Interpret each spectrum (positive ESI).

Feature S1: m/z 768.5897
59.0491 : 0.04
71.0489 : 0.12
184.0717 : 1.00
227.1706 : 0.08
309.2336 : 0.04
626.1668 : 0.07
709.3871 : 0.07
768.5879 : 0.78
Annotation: [M+H]+ of PC O-36:4, C44H82NO7P (rule-based lipid annotation). Observed at 864 s.

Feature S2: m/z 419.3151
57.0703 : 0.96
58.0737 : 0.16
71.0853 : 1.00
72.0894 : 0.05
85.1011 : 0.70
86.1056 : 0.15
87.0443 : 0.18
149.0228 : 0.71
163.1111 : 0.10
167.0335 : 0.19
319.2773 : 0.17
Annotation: The ion is best explained as C26H43O4+. Observed at 743 s.

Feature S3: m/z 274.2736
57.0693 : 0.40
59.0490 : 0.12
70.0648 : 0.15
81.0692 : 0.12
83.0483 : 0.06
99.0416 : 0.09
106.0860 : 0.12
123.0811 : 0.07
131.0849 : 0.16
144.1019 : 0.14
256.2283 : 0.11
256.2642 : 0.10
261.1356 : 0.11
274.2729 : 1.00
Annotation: Ion formula C16H36NO2+; adduct and structure open. Likely class: Fatty Acyls. Estimated probability 0.99. Observed at 502 s.
Structure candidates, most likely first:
30% Palmitic acid, CCCCCCCCCCCCCCCC(=O)O as [M+NH4]+
7% Lauryldiethanolamine, CCCCCCCCCCCCN(CCO)CCO as [M+H]+
63% none of these

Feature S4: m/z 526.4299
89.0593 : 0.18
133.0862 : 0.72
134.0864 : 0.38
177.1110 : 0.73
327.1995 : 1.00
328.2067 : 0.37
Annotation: Ion C27H60NO8+, likely [M+NH4]+ of C27H56O8; structure open. Likely class: Organooxygen compounds. Estimated probability 0.92. Observed at 753 s.
Structure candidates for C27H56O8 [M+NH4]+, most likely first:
19% CCCCCCCCCCCCCOCCOCCOCCOCCOCCOCCOCCO
10% CCCCCCCCCCCC(C)OCCOCCOCCOCCOCCOCCOCCO (in silico)
71% none of these

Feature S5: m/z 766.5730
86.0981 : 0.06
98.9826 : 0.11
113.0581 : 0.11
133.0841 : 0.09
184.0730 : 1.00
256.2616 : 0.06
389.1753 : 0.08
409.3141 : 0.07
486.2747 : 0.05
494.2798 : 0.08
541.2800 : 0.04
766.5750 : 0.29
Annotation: ether phosphatidylcholine; PC O-36:5; C44H80NO7P; [M+H]+. Only the total of carbons and double bonds is known. Observed at 488 s.

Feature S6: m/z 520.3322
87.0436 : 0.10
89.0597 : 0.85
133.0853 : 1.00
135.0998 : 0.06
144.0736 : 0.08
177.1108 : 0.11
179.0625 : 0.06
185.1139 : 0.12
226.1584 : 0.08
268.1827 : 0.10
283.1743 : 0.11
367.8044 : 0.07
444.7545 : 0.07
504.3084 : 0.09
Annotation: undecaethylene glycol, OCCOCCOCCOCCOCCOCCOCCOCCOCCOCCOCCO or a close isomer (C22H46O12, [M+NH4]+). Likely class: Organooxygen compounds. Estimated probability 0.92. Observed at 884 s.
Structure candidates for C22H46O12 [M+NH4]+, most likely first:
46% undecaethylene glycol, OCCOCCOCCOCCOCCOCCOCCOCCOCCOCCOCCO
54% none of these

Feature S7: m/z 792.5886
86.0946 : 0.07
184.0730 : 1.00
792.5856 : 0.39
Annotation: Lipid: PC O-38:6 (C46H82NO7P, [M+H]+). Observed at 516 s.

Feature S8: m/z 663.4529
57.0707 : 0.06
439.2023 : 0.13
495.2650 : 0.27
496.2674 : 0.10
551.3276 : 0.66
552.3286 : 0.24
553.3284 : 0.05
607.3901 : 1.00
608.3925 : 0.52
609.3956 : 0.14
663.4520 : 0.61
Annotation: Level 2: Tris(2,4-di-tert-butylphenyl)phosphate | C42H63O4P | [M+H]+ | CC(C)(C)c1ccc(OP(=O)(Oc2ccc(C(C)(C)C)cc2C(C)(C)C)Oc2ccc(C(C)(C)C)cc2C(C)(C)C)c(C(C)(C)C)c1. Belongs to Organic phosphoric acids and derivatives. Observed at 718 s.

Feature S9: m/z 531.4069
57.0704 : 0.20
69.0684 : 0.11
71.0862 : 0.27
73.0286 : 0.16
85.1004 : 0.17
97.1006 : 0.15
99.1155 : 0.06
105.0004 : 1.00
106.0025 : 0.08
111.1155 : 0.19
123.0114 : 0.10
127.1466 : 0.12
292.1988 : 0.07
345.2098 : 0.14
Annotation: C30H58O5S, [M+H]+: O(CCCCCCC(O)CCCCC)C(=O)CCSCCC(=O)OCCCCCCCCCCCC or an isomer (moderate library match). Branching and double-bond position are not determined by this spectrum. Compound class: Organic acids and derivatives / Carboxylic acids and derivatives. Observed at 614 s.

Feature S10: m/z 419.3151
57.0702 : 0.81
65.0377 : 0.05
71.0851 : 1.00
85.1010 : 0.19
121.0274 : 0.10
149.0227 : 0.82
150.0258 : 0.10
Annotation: Peaks explained: 149.0227 C8H5O3+, 71.0851 C5H11+. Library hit: Diisononyl phthalate; C26H42O4; [M+H]+; CC(C)CCCCCCOC(=O)c1ccccc1C(=O)OCCCCCCC(C)C. A positional isomer or stereoisomer could give the same spectrum. (Benzenoids / Benzene and substituted derivatives). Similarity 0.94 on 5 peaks. Observed at 562 s.

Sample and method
Sample origin: Tunicata
Mass spectrometer: 6545 Q-TOF LC/MS
Preparation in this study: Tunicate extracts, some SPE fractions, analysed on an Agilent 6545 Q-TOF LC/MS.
Method: Agilent 6545 Q-TOF LC/MS
Material: tunicate
Title: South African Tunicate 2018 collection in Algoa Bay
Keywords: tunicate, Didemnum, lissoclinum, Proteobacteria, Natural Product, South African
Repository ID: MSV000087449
